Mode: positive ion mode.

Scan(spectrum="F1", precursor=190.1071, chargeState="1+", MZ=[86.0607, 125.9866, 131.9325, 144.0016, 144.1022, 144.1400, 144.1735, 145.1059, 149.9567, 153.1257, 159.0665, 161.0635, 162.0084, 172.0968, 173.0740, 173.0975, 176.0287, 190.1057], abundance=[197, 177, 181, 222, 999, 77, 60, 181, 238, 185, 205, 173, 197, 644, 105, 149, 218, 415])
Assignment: The ion is C8H16NO4+. Confidence 0.99. Retention 132 s.
Peak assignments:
  86.0607 C4H8NO+ loss of C4H8O3
  144.1022 C7H14NO2+ loss of CH2O2
  159.0665 C7H11O4+ loss of CH5N
  172.0968 C8H14NO3+ loss of H2O
  190.1057 C8H16NO4+ precursor

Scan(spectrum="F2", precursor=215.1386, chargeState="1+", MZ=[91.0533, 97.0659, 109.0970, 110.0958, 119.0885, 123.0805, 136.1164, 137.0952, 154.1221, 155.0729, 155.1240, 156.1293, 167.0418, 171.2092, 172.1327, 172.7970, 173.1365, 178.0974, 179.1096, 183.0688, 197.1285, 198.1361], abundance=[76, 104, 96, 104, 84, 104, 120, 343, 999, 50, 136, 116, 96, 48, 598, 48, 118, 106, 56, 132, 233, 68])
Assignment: C10H19N2O3+; most likely C10H18N2O3 as [M+H]+. No structure assigned. Confidence 0.95. Retention 159 s.
Peak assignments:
  91.0533 C7H7+ loss of C3H12N2O3
  97.0659 C6H9O+ loss of C4H10N2O2
  110.0958 C7H12N+ loss of C3H7NO3
  123.0805 C8H11O+ loss of C2H8N2O2
  137.0952 C9H13O+ loss of CH6N2O2
  154.1221 C9H16NO+ loss of CH3NO2
  172.1327 C9H18NO2+ loss of HNCO
  197.1285 C10H17N2O2+ loss of H2O
Chance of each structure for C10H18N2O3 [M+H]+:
  Dethiobiotin, CC1NC(=O)NC1CCCCCC(=O)O, p=37%
  2-[1-[(carbamoylamino)methyl]cyclohexyl]acetic acid, NC(=O)NCC1(CC(=O)O)CCCCC1, p=16%
  something else, p=47%

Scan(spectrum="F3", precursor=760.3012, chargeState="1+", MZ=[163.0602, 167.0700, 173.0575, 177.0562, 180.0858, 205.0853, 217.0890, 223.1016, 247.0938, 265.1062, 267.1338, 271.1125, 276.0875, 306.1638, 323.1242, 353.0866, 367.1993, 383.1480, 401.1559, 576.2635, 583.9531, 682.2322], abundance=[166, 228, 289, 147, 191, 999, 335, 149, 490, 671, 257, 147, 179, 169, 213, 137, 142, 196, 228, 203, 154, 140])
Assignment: The ion is C34H50NO18+. Confidence 1.00. Retention 165 s.
Peak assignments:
  163.0602 C6H11O5+
  167.0700 C9H11O3+
  180.0858 C6H14NO5+
  205.0853 C12H13O3+
  265.1062 C14H17O5+
  271.1125 C20H15O+
  276.0875 C14H14NO5+
  353.0866 C16H17O9+
  383.1480 C22H23O6+
  682.2322 C31H40NO16+ loss of C3H10O2

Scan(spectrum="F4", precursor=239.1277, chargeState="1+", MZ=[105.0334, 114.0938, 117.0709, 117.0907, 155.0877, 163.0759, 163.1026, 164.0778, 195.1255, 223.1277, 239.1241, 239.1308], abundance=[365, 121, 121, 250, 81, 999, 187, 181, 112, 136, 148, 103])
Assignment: C13H19O4+; most likely C13H18O4 as [M+H]+. No structure assigned. Confidence 0.95. Retention 252 s.
Peak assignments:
  105.0334 C7H5O+ loss of C6H14O3
  117.0709 C9H9+ loss of C4H10O4
  117.0907 C6H13O2+ loss of C7H6O2
  163.0759 C10H11O2+ loss of C3H8O2
Chance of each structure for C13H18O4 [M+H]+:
  1-(2-hydroxypropoxy)propan-2-yl benzoate, CC(O)COCC(C)OC(=O)c1ccccc1, p=30%
  3-(3-hydroxypropoxy)propyl benzoate, O=C(OCCCOCCCO)c1ccccc1, p=12%
  2-(2-hydroxypropoxy)propyl benzoate, CC(O)COC(C)COC(=O)c1ccccc1, p=6%
  1-(1-hydroxypropan-2-yloxy)propan-2-yl benzoate, CC(CO)OCC(C)OC(=O)c1ccccc1, p=6%
  2-(1-hydroxypropan-2-yloxy)propyl benzoate, CC(CO)OC(C)COC(=O)c1ccccc1, p=3%
  something else, p=43%

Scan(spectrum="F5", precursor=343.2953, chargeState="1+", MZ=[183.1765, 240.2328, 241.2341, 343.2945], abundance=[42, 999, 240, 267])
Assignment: The ion is C19H39N2O3+. Class: Carboxylic acids and derivatives. Confidence 1.00. Retention 287 s.
Peak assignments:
  240.2328 C15H30NO+ loss of C4H9NO2
  343.2945 C19H39N2O3+ precursor

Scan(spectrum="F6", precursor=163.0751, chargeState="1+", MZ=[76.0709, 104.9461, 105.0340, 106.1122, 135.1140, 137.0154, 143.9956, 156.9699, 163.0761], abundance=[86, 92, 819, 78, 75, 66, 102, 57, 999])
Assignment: The ion is C10H11O2+. Possibly formed in the source. Confidence 0.95. Retention 376 s.
Peak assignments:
  105.0340 C7H5O+ loss of C3H6O
  163.0761 C10H11O2+ precursor

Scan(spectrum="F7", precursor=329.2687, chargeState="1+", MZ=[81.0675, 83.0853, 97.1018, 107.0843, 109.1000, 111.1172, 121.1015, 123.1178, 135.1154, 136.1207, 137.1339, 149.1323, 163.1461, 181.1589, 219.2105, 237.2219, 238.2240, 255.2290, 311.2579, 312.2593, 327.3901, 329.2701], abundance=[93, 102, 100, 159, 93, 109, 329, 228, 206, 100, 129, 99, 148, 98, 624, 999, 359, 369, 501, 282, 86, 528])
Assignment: The ion is C19H37O4+. Confidence 0.99. Retention 415 s.
Peak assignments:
  83.0853 C6H11+
  97.1018 C7H13+
  107.0843 C8H11+
  109.1000 C8H13+
  111.1172 C8H15+
  121.1015 C9H13+
  123.1178 C9H15+
  135.1154 C10H15+ loss of C9H22O4
  149.1323 C11H17+ loss of C8H20O4
  181.1589 C12H21O+ loss of C7H16O3
  219.2105 C16H27+ loss of C3H10O4
  237.2219 C16H29O+ loss of C3H8O3
  311.2579 C19H35O3+ loss of H2O
  329.2701 C19H37O4+ precursor

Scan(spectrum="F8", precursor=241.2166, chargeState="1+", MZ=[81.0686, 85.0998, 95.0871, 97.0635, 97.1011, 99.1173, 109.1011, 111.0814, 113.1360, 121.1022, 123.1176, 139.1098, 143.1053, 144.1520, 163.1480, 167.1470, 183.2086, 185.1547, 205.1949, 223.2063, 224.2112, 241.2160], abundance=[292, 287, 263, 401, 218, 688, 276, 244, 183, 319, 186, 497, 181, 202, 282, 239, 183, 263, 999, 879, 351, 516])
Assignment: The ion is C15H29O2+. Confidence 0.91. Retention 423 s.
Peak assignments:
  81.0686 C6H9+ loss of C9H20O2
  85.0998 C6H13+ loss of C9H16O2
  97.0635 C6H9O+ loss of C9H20O
  97.1011 C7H13+ loss of C8H16O2
  99.1173 C7H15+ loss of C8H14O2
  109.1011 C8H13+ loss of C7H16O2
  111.0814 C7H11O+ loss of C8H18O
  121.1022 C9H13+ loss of C6H16O2
  123.1176 C9H15+ loss of C6H14O2
  143.1053 C8H15O2+ loss of C7H14
  163.1480 C12H19+ loss of C3H10O2
  185.1547 C11H21O2+ loss of C4H8
  205.1949 C15H25+ loss of 2 H2O
  223.2063 C15H27O+ loss of H2O
  241.2160 C15H29O2+ precursor

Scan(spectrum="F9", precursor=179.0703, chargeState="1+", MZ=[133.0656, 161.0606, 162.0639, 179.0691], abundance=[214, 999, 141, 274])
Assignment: The ion is C10H11O3+. Possibly formed in the source. Confidence 1.00. Retention 444 s.
Peak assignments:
  133.0656 C9H9O+ loss of CH2O2
  161.0606 C10H9O2+ loss of H2O
  179.0691 C10H11O3+ precursor

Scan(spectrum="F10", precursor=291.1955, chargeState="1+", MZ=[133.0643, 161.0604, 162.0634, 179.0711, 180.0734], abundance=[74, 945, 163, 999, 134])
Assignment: C18H26O3, seen as [M+H]+; assigned to Octinoxate, CCCCC(CC)COC(=O)C=Cc1ccc(OC)cc1. Confidence 0.99. Retention 448 s.
Peak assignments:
  133.0643 C9H9O+ from *C=Cc1ccc(OC)cc1
  161.0604 C10H9O2+ from *C(=O)C=Cc1ccc(OC)cc1
  179.0711 C10H11O3+ from *OC(=O)C=Cc1ccc(OC)cc1
Chance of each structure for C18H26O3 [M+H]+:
  Octinoxate, CCCCC(CC)COC(=O)C=Cc1ccc(OC)cc1, p=99%
  something else, p=1%

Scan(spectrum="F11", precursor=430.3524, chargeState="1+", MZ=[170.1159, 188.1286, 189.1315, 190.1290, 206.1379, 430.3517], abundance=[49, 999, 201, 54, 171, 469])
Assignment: C24H48NO5+; most likely C24H47NO5 as [M+H]+. No structure assigned. Confidence 0.92. Retention 453 s.
Peak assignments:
  170.1159 C9H16NO2+
  188.1286 C9H18NO3+
  206.1379 C9H20NO4+
  430.3517 C24H48NO5+ precursor

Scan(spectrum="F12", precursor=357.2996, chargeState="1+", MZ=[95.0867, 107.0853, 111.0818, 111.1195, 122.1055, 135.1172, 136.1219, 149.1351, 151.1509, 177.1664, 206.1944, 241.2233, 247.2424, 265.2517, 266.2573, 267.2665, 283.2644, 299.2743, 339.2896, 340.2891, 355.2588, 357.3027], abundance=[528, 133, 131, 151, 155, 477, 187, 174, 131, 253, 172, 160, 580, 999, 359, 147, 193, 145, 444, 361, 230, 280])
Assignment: The ion is C21H41O4+. Confidence 1.00. Retention 456 s.
Peak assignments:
  95.0867 C7H11+
  107.0853 C8H11+
  111.0818 C7H11O+
  135.1172 C10H15+
  247.2424 C18H31+ loss of C3H10O4
  265.2517 C18H33O+ loss of C3H8O3
  267.2665 C18H35O+ loss of C3H6O3
  283.2644 C18H35O2+ loss of C3H6O2
  339.2896 C21H39O3+ loss of H2O
  357.3027 C21H41O4+ precursor

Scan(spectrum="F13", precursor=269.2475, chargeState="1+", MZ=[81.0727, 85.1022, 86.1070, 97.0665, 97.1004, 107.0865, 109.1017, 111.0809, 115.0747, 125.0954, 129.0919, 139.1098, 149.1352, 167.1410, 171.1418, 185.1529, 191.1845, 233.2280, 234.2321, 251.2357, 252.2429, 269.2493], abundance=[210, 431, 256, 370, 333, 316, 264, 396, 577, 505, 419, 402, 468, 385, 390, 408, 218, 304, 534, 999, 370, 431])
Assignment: The ion is C17H33O2+. Confidence 0.98. Retention 462 s.
Peak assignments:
  85.1022 C6H13+ loss of C11H20O2
  97.1004 C7H13+ loss of C10H20O2
  107.0865 C8H11+ loss of C9H22O2
  109.1017 C8H13+ loss of C9H20O2
  111.0809 C7H11O+ loss of C10H22O
  115.0747 C6H11O2+ loss of C11H22
  125.0954 C8H13O+ loss of C9H20O
  129.0919 C7H13O2+ loss of C10H20
  185.1529 C11H21O2+ loss of C6H12
  233.2280 C17H29+ loss of 2 H2O
  251.2357 C17H31O+ loss of H2O
  269.2493 C17H33O2+ precursor

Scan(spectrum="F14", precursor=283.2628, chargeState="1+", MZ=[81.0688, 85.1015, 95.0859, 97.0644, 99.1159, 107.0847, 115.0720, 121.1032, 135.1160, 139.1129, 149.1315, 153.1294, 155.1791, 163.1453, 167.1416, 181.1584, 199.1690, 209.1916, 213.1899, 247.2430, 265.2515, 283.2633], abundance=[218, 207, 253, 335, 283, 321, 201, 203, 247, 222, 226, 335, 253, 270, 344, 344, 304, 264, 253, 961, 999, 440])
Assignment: The ion is C18H35O2+. Confidence 1.00. Retention 479 s.
Peak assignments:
  81.0688 C6H9+
  85.1015 C6H13+ loss of C12H22O2
  95.0859 C7H11+ loss of C11H24O2
  97.0644 C6H9O+ loss of C12H26O
  99.1159 C7H15+ loss of C11H20O2
  107.0847 C8H11+ loss of C10H24O2
  135.1160 C10H15+ loss of C8H20O2
  139.1129 C9H15O+ loss of C9H20O
  149.1315 C11H17+ loss of C7H18O2
  155.1791 C11H23+ loss of C7H12O2
  167.1416 C11H19O+ loss of C7H16O
  181.1584 C12H21O+ loss of C6H14O
  199.1690 C12H23O2+ loss of C6H12
  209.1916 C14H25O+ loss of C4H10O
  247.2430 C18H31+ loss of 2 H2O
  265.2515 C18H33O+ loss of H2O
  283.2633 C18H35O2+ precursor

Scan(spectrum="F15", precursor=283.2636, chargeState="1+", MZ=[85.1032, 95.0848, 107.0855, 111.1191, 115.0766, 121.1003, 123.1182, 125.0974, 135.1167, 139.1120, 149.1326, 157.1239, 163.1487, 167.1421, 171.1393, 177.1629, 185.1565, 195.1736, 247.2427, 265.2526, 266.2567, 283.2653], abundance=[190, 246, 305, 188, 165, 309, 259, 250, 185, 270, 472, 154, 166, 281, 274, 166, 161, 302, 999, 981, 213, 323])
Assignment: The ion is C18H35O2+. Confidence 1.00. Retention 480 s.
Peak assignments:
  95.0848 C7H11+ loss of C11H24O2
  107.0855 C8H11+ loss of C10H24O2
  115.0766 C6H11O2+ loss of C12H24
  121.1003 C9H13+ loss of C9H22O2
  123.1182 C9H15+ loss of C9H20O2
  125.0974 C8H13O+ loss of C10H22O
  135.1167 C10H15+ loss of C8H20O2
  139.1120 C9H15O+ loss of C9H20O
  149.1326 C11H17+ loss of C7H18O2
  167.1421 C11H19O+ loss of C7H16O
  171.1393 C10H19O2+ loss of C8H16
  195.1736 C13H23O+ loss of C5H12O
  247.2427 C18H31+ loss of 2 H2O
  265.2526 C18H33O+ loss of H2O
  283.2653 C18H35O2+ precursor

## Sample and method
Organism or sample type: Homo sapiens
Mass spectrometer: maXis
Method: C18 positive ESI, maXis Q-TOF
Treatment: common beauty products applied
Material: skin swab, Face
Time: week 5.5
Clinical group: healthy
Project: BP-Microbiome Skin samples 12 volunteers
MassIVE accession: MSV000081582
